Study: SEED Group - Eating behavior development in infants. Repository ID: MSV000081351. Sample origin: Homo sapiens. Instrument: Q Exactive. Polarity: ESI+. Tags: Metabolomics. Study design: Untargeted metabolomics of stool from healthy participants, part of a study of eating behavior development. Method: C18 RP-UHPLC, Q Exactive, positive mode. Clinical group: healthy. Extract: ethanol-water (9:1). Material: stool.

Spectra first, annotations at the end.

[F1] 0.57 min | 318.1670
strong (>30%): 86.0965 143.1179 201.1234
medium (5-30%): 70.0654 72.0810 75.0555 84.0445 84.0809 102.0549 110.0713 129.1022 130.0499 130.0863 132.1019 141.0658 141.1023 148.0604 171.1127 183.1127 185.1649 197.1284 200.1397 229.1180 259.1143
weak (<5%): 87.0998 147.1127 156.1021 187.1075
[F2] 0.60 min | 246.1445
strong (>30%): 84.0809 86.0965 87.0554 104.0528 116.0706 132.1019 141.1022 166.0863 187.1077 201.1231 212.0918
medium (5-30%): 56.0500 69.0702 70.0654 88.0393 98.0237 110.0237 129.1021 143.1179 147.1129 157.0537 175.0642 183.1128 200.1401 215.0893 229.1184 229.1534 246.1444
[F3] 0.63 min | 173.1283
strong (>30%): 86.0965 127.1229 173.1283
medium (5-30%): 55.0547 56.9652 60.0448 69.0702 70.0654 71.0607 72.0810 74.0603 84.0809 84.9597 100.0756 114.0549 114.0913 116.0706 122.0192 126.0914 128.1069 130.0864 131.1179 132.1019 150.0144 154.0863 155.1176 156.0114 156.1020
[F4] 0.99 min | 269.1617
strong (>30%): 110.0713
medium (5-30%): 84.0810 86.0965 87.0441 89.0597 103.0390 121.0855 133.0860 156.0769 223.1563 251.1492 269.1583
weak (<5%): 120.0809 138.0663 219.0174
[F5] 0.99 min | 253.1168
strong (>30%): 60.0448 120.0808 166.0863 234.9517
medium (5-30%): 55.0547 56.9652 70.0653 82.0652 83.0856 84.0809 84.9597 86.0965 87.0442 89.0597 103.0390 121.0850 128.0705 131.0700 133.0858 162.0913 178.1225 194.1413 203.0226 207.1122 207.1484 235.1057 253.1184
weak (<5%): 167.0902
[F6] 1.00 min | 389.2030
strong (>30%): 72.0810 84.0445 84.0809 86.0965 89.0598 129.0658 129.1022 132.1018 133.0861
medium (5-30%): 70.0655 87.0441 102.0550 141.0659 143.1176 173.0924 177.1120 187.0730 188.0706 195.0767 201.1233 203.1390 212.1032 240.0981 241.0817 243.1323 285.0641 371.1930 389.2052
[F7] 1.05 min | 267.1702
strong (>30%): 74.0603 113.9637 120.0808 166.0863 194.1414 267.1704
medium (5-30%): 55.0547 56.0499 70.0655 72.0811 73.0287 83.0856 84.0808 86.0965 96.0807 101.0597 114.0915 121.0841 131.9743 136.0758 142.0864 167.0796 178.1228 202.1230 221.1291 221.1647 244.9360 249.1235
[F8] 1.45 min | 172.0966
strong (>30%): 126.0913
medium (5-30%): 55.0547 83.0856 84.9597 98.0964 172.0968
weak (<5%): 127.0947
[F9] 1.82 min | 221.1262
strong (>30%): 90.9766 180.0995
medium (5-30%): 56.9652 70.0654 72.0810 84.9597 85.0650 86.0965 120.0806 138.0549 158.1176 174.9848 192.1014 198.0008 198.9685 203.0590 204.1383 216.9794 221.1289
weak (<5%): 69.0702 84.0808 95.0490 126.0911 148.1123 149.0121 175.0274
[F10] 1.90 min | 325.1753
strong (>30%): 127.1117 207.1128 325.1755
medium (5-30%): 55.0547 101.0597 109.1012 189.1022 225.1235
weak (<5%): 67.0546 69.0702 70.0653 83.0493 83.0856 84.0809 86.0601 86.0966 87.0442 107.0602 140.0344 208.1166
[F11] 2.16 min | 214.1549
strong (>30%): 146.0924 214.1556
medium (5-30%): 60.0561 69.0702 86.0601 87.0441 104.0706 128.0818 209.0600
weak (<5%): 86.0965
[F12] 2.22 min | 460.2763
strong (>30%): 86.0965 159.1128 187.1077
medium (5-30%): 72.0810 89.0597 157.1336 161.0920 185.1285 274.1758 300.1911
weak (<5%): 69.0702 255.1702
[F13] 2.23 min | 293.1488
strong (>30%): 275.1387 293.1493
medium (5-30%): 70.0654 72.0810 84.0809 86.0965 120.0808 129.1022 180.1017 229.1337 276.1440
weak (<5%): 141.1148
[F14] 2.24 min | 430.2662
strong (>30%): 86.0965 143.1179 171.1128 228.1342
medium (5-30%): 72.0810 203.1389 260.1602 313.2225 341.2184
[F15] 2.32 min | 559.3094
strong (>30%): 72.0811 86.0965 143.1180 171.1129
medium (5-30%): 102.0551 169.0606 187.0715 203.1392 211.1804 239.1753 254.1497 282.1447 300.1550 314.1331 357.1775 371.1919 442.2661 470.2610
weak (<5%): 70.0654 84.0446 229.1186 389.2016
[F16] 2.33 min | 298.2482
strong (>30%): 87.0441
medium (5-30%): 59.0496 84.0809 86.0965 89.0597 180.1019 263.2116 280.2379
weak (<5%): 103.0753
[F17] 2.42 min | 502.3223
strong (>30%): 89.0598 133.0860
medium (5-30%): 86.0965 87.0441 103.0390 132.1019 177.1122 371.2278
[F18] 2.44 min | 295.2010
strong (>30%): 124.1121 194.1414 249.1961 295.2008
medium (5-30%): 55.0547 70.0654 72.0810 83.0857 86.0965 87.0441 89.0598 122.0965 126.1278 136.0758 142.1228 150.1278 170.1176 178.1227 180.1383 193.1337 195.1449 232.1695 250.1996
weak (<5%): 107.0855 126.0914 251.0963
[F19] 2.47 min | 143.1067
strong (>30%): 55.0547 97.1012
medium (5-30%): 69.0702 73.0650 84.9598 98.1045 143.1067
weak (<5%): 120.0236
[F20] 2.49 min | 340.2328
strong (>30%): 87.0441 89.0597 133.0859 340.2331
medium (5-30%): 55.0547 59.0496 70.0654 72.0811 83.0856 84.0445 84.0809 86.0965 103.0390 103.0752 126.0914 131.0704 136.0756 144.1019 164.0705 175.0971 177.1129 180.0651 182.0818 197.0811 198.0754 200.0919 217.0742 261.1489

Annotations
F1 (318.1670): Ion C13H24N3O6+, likely [M+H]+ of C13H23N3O6; structure open. Likely class: Polypeptides. (p = 0.95).
Peak formulas, by exact mass: 70.0654 = C4H8N+; 72.0810 = C4H10N+; 75.0555 = C2H7N2O+; 84.0445 = C4H6NO+; 84.0809 = C5H10N+; 86.0965 = C5H12N+; 102.0549 = C4H8NO2+; 110.0713 = C5H8N3+; 129.1022 = C6H13N2O+; 130.0499 = C5H8NO3+; 130.0863 = C6H12NO2+; 132.1019 = C6H14NO2+; 141.0658 = C6H9N2O2+; 141.1023 = C7H13N2O+; 143.1179 = C7H15N2O+; 147.1127 = C6H15N2O2+; 148.0604 = C5H10NO4+; 156.1021 = C8H14NO2+; 171.1127 = C8H15N2O2+; 183.1127 = C9H15N2O2+; 185.1649 = C10H21N2O+; 187.1075 = C8H15N2O3+; 197.1284 = C10H17N2O2+; 200.1397 = C9H18N3O2+; 201.1234 = C9H17N2O3+; 229.1180 = C10H17N2O4+ (loss of C3H7NO2)
Chance of each structure for C13H23N3O6 [M+H]+: Leu-Gly-Glu, CC(C)CC(N)C(=O)NCC(=O)NC(CCC(=O)O)C(=O)O, p=10%; Ile-Gly-Glu, CCC(C)C(N)C(=O)NCC(=O)NC(CCC(=O)O)C(=O)O, p=4%; none of these, p=86%
F2 (246.1445): Ion C10H20N3O4+, likely [M+H]+ of C10H19N3O4; structure open. Likely class: Carboxylic acids and derivatives.
Peak formulas, by exact mass: 56.0500 = C3H6N+; 69.0702 = C5H9+; 70.0654 = C4H8N+; 84.0809 = C5H10N+; 86.0965 = C5H12N+; 87.0554 = C3H7N2O+; 88.0393 = C3H6NO2+; 98.0237 = C4H4NO2+; 110.0237 = C5H4NO2+; 116.0706 = C5H10NO2+; 129.1021 = C6H13N2O+; 132.1019 = C6H14NO2+; 141.1022 = C7H13N2O+; 143.1179 = C7H15N2O+; 147.1129 = C6H15N2O2+ (loss of C4H5NO2); 166.0863 = C9H12NO2+ (loss of CH8N2O2); 183.1128 = C9H15N2O2+ (loss of CH5NO2); 187.1077 = C8H15N2O3+ (loss of C2H5NO); 200.1401 = C9H18N3O2+ (loss of CH2O2); 201.1231 = C9H17N2O3+ (loss of CH3NO); 229.1184 = C10H17N2O4+ (loss of NH3); 246.1444 = C10H20N3O4+ (precursor)
Chance of each structure for C10H19N3O4 [M+H]+: Asparaginyl-Isoleucine, CCC(C)C(NC(=O)C(N)CC(N)=O)C(=O)O, p=7%; Asn-Leu, CC(C)CC(NC(=O)C(N)CC(N)=O)C(=O)O, p=5%; none of these, p=88%
F3 (173.1283): Composition C8H17N2O2+; not identified further. (p = 0.99).
Peak formulas, by exact mass: 55.0547 = C4H7+; 60.0448 = C2H6NO+; 69.0702 = C5H9+; 70.0654 = C4H8N+; 71.0607 = C3H7N2+; 72.0810 = C4H10N+; 74.0603 = C3H8NO+ (loss of C5H9NO); 84.0809 = C5H10N+ (loss of C3H7NO2); 86.0965 = C5H12N+ (loss of C3H5NO2); 100.0756 = C5H10NO+ (loss of C3H7NO); 114.0549 = C5H8NO2+ (loss of C3H9N); 114.0913 = C6H12NO+ (loss of C2H5NO); 116.0706 = C5H10NO2+ (loss of C3H7N); 126.0914 = C7H12NO+ (loss of CH5NO); 127.1229 = C7H15N2+ (loss of CH2O2); 128.1069 = C7H14NO+ (loss of CH3NO); 130.0864 = C6H12NO2+ (loss of C2H5N); 131.1179 = C6H15N2O+ (loss of C2H2O); 132.1019 = C6H14NO2+ (loss of C2H3N); 155.1176 = C8H15N2O+ (loss of H2O); 156.1020 = C8H14NO2+ (loss of NH3); 173.1283 = C8H17N2O2+ (precursor)
F4 (269.1617): C12H20N4O3, [M+H]+: Histidinyl-Isoleucine or an isomer (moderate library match). CCC(C)C(NC(=O)C(N)Cc1cnc[nH]1)C(=O)O Could also be Histidinyl-Leucine (CC(C)CC(NC(=O)C(N)Cc1c[nH]cn1)C(=O)O).
Peak formulas, by exact mass: 84.0810 = C5H10N+; 86.0965 = C5H12N+; 103.0390 = C4H7O3+; 110.0713 = C5H8N3+; 120.0809 = C8H10N+; 138.0663 = C6H8N3O+; 156.0769 = C6H10N3O2+; 223.1563 = C11H19N4O+ (loss of CH2O2); 251.1492 = C12H19N4O2+ (loss of H2O); 269.1583 = C12H21N4O3+ (precursor)
F5 (253.1168): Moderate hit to Ser-phe, NC(CO)C(=O)NC(Cc1ccccc1)C(=O)O; C12H16N2O4 as [M+H]+. The formula is firmer than the structure.
Peak formulas, by exact mass: 60.0448 = C2H6NO+; 70.0653 = C4H8N+; 83.0856 = C6H11+; 84.0809 = C5H10N+; 86.0965 = C5H12N+; 120.0808 = C8H10N+; 162.0913 = C10H12NO+ (loss of C2H5NO3); 166.0863 = C9H12NO2+ (loss of C3H5NO2); 207.1122 = C11H15N2O2+ (loss of CH2O2); 253.1184 = C12H17N2O4+ (precursor)
F6 (389.2030): Ion C16H29N4O7+, likely [M+H]+ of C16H28N4O7; structure open. (p = 0.96).
Peak formulas, by exact mass: 70.0655 = C4H8N+; 72.0810 = C4H10N+; 84.0445 = C4H6NO+; 84.0809 = C5H10N+; 86.0965 = C5H12N+; 87.0441 = C4H7O2+; 89.0598 = C4H9O2+; 102.0550 = C4H8NO2+; 129.0658 = C5H9N2O2+; 129.1022 = C6H13N2O+; 132.1018 = C6H14NO2+; 141.0659 = C6H9N2O2+; 143.1176 = C7H15N2O+; 173.0924 = C7H13N2O3+; 177.1120 = C8H17O4+; 188.0706 = C11H10NO2+; 195.0767 = C9H11N2O3+; 201.1233 = C9H17N2O3+; 203.1390 = C9H19N2O3+; 212.1032 = C9H14N3O3+; 240.0981 = C10H14N3O4+; 241.0817 = C10H13N2O5+; 371.1930 = C16H27N4O6+ (loss of H2O); 389.2052 = C16H29N4O7+ (precursor)
Chance of each structure for C16H28N4O7 [M+H]+: Gln-Glu-Ile, CCC(C)C(NC(=O)C(CCC(=O)O)NC(=O)C(N)CCC(N)=O)C(=O)O, p=6%; Glu-Gln-Ile, CCC(C)C(NC(=O)C(CCC(N)=O)NC(=O)C(N)CCC(=O)O)C(=O)O, p=4%; none of these, p=90%
F7 (267.1702): Composition C14H23N2O3+; not identified further. (p = 0.98).
Peak formulas, by exact mass: 55.0547 = C4H7+; 56.0499 = C3H6N+; 70.0655 = C4H8N+; 72.0811 = C4H10N+; 73.0287 = C3H5O2+; 74.0603 = C3H8NO+; 83.0856 = C6H11+; 84.0808 = C5H10N+; 86.0965 = C5H12N+; 96.0807 = C6H10N+; 101.0597 = C5H9O2+; 114.0915 = C6H12NO+; 120.0808 = C8H10N+; 136.0758 = C8H10NO+; 142.0864 = C7H12NO2+; 166.0863 = C9H12NO2+; 178.1228 = C11H16NO+ (loss of C3H7NO2); 194.1414 = C11H18N2O+•; 202.1230 = C13H16NO+ (loss of CH7NO2); 221.1291 = C12H17N2O2+ (loss of C2H6O); 221.1647 = C13H21N2O+ (loss of CH2O2); 267.1704 = C14H23N2O3+ (precursor)
F8 (172.0966): Ion C8H14NO3+, likely [M+H]+ of C8H13NO3; structure open. (p = 0.95).
Peak formulas, by exact mass: 55.0547 = C4H7+; 83.0856 = C6H11+ (loss of C2H3NO3); 98.0964 = C6H12N+ (loss of C2H2O3); 126.0913 = C7H12NO+ (loss of CH2O2); 172.0968 = C8H14NO3+ (precursor)
F9 (221.1262): Composition C10H18N2NaO2+; not identified further. This ion alone may not settle the call. (p = 0.93).
Peak formulas, by exact mass: 69.0702 = C5H9+; 70.0654 = C4H8N+; 72.0810 = C4H10N+; 84.0808 = C5H10N+; 85.0650 = C5H9O+; 86.0965 = C5H12N+; 95.0490 = C6H7O+; 120.0806 = C8H10N+; 126.0911 = C7H12NO+ (loss of C3H6NNaO); 138.0549 = C7H8NO2+ (loss of C3H10NNa); 148.1123 = C10H14N+ (loss of H4NNaO2); 158.1176 = C8H16NO2+ (loss of C2H2NNa); 180.0995 = C8H15NNaO2+ (loss of C2H3N)
F10 (325.1753): Composition C16H25N2O5+; not identified further.
Peak formulas, by exact mass: 55.0547 = C4H7+; 67.0546 = C5H7+; 69.0702 = C5H9+; 70.0653 = C4H8N+; 83.0493 = C5H7O+; 83.0856 = C6H11+; 84.0809 = C5H10N+; 86.0601 = C4H8NO+; 86.0966 = C5H12N+; 87.0442 = C4H7O2+; 101.0597 = C5H9O2+; 107.0602 = C6H7N2+; 109.1012 = C8H13+; 127.1117 = C8H15O+; 140.0344 = C6H6NO3+; 189.1022 = C11H13N2O+; 207.1128 = C11H15N2O2+; 225.1235 = C11H17N2O3+; 325.1755 = C16H25N2O5+ (precursor)
F11 (214.1549): Ion C10H20N3O2+, likely [M+H]+ of C10H19N3O2; structure open. (p = 0.97).
Peak formulas, by exact mass: 69.0702 = C5H9+; 86.0601 = C4H8NO+; 86.0965 = C5H12N+; 87.0441 = C4H7O2+; 104.0706 = C4H10NO2+; 128.0818 = C5H10N3O+ (loss of C5H10O); 146.0924 = C5H12N3O2+ (loss of C5H8); 214.1556 = C10H20N3O2+ (precursor)
Chance of each structure for C10H19N3O2 [M+H]+: CC(C)=CCNC(N)=NCCCC(=O)O, p=21%; N-(3-carboxypropyl)-N-(3-methyl-2-butenyl) guanidine, CC(C)=CCN(CCCC(=O)O)C(=N)N, p=10%; CC(C)=CCOC(=O)CCCN=C(N)N (in silico), p=6%; none of these, p=63%
F12 (460.2763): Ion C20H38N5O7+, likely [M+H]+ of C20H37N5O7; structure open. Likely class: Carboxylic acids and derivatives.
Peak formulas, by exact mass: 69.0702 = C5H9+; 72.0810 = C4H10N+; 86.0965 = C5H12N+; 89.0597 = C4H9O2+; 157.1336 = C8H17N2O+; 159.1128 = C7H15N2O2+; 161.0920 = C6H13N2O3+; 185.1285 = C9H17N2O2+; 187.1077 = C8H15N2O3+; 255.1702 = C13H23N2O3+; 274.1758 = C12H24N3O4+; 300.1911 = C14H26N3O4+
Chance of each structure for C20H37N5O7 [M+H]+: CCC(C)C(NC(=O)C(NC(=O)C(N)CO)C(C)C)C(=O)NC(C)C(=O)NC(C)C(=O)O (in silico), p=11%; none of these, p=89%
F13 (293.1488): Ion C15H21N2O4+, likely [M+H]+ of C15H20N2O4; structure open.
Peak formulas, by exact mass: 70.0654 = C4H8N+; 72.0810 = C4H10N+; 84.0809 = C5H10N+; 86.0965 = C5H12N+; 120.0808 = C8H10N+; 129.1022 = C6H13N2O+; 180.1017 = C10H14NO2+; 229.1337 = C14H17N2O+ (loss of CH2O2 + H2O); 275.1387 = C15H19N2O3+ (loss of H2O); 293.1493 = C15H21N2O4+ (precursor)
F14 (430.2662): Ion C19H36N5O6+, likely [M+H]+ of C19H35N5O6; structure open. (p = 0.97).
Peak formulas, by exact mass: 72.0810 = C4H10N+; 86.0965 = C5H12N+; 143.1179 = C7H15N2O+; 171.1128 = C8H15N2O2+; 203.1389 = C9H19N2O3+; 228.1342 = C10H18N3O3+; 260.1602 = C11H22N3O4+; 313.2225 = C15H29N4O3+; 341.2184 = C16H29N4O4+ (loss of C3H7NO2)
F15 (559.3094): Ion C24H43N6O9+, likely [M+H]+ of C24H42N6O9; structure open. (p = 0.91).
Peak formulas, by exact mass: 70.0654 = C4H8N+; 72.0811 = C4H10N+; 84.0446 = C4H6NO+; 86.0965 = C5H12N+; 102.0551 = C4H8NO2+; 143.1180 = C7H15N2O+; 169.0606 = C7H9N2O3+; 171.1129 = C8H15N2O2+; 187.0715 = C7H11N2O4+; 203.1392 = C9H19N2O3+; 211.1804 = C12H23N2O+; 239.1753 = C13H23N2O2+; 254.1497 = C12H20N3O3+; 282.1447 = C13H20N3O4+; 300.1550 = C13H22N3O5+; 357.1775 = C15H25N4O6+; 371.1919 = C16H27N4O6+; 389.2016 = C16H29N4O7+; 442.2661 = C20H36N5O6+; 470.2610 = C21H36N5O7+ (loss of C3H7NO2)
F16 (298.2482): The ion is best explained as C16H32N3O2+.
Peak formulas, by exact mass: 59.0496 = C3H7O+; 84.0809 = C5H10N+; 86.0965 = C5H12N+; 87.0441 = C4H7O2+; 103.0753 = C5H11O2+; 263.2116 = C16H27N2O+ (loss of H2O + NH3); 280.2379 = C16H30N3O+ (loss of H2O)
F17 (502.3223): Composition C22H48NO11+; not identified further.
Peak formulas, by exact mass: 87.0441 = C4H7O2+; 89.0598 = C4H9O2+; 103.0390 = C4H7O3+; 177.1122 = C8H17O4+; 371.2278 = C16H35O9+
F18 (295.2010): Best ion formula, uncertain: C16H27N2O3+.
Peak formulas, by exact mass: 55.0547 = C4H7+; 70.0654 = C4H8N+; 72.0810 = C4H10N+; 83.0857 = C6H11+; 86.0965 = C5H12N+; 87.0441 = C4H7O2+; 107.0855 = C8H11+; 122.0965 = C8H12N+; 124.1121 = C8H14N+; 126.0914 = C7H12NO+; 126.1278 = C8H16N+; 136.0758 = C8H10NO+; 142.1228 = C8H16NO+; 150.1278 = C10H16N+; 170.1176 = C9H16NO2+; 178.1227 = C11H16NO+; 180.1383 = C11H18NO+; 193.1337 = C11H17N2O+; 194.1414 = C11H18N2O+•; 232.1695 = C15H22NO+ (loss of CH5NO2); 249.1961 = C15H25N2O+ (loss of CH2O2); 295.2008 = C16H27N2O3+ (precursor)
F19 (143.1067): Ion C8H15O2+, likely [M+H]+ of C8H14O2; structure open. (p = 0.90).
Peak formulas, by exact mass: 55.0547 = C4H7+ (loss of C4H8O2); 69.0702 = C5H9+ (loss of C3H6O2); 73.0650 = C4H9O+ (loss of C4H6O); 97.1012 = C7H13+ (loss of CH2O2); 143.1067 = C8H15O2+ (precursor)
Chance of each structure for C8H14O2 [M+H]+: CCCC1CCCC(=O)O1, p=25%; gamma-Octanolactone, CCCCC1CCC(=O)O1, p=13%; 6,6-dimethyloxepan-2-one, CC1(C)CCCC(=O)OC1, p=3%; none of these, p=59%
F20 (340.2328): Composition C15H34NO7+; not identified further. This ion alone may not settle the call.
Peak formulas, by exact mass: 55.0547 = C4H7+; 59.0496 = C3H7O+; 70.0654 = C4H8N+; 72.0811 = C4H10N+; 83.0856 = C6H11+; 84.0445 = C4H6NO+; 84.0809 = C5H10N+; 86.0965 = C5H12N+; 87.0441 = C4H7O2+; 89.0597 = C4H9O2+; 103.0390 = C4H7O3+; 103.0752 = C5H11O2+; 126.0914 = C7H12NO+; 131.0704 = C6H11O3+; 136.0756 = C8H10NO+; 144.1019 = C7H14NO2+; 164.0705 = C9H10NO2+; 175.0971 = C8H15O4+; 177.1129 = C8H17O4+; 182.0818 = C9H12NO3+; 340.2331 = C15H34NO7+ (precursor)
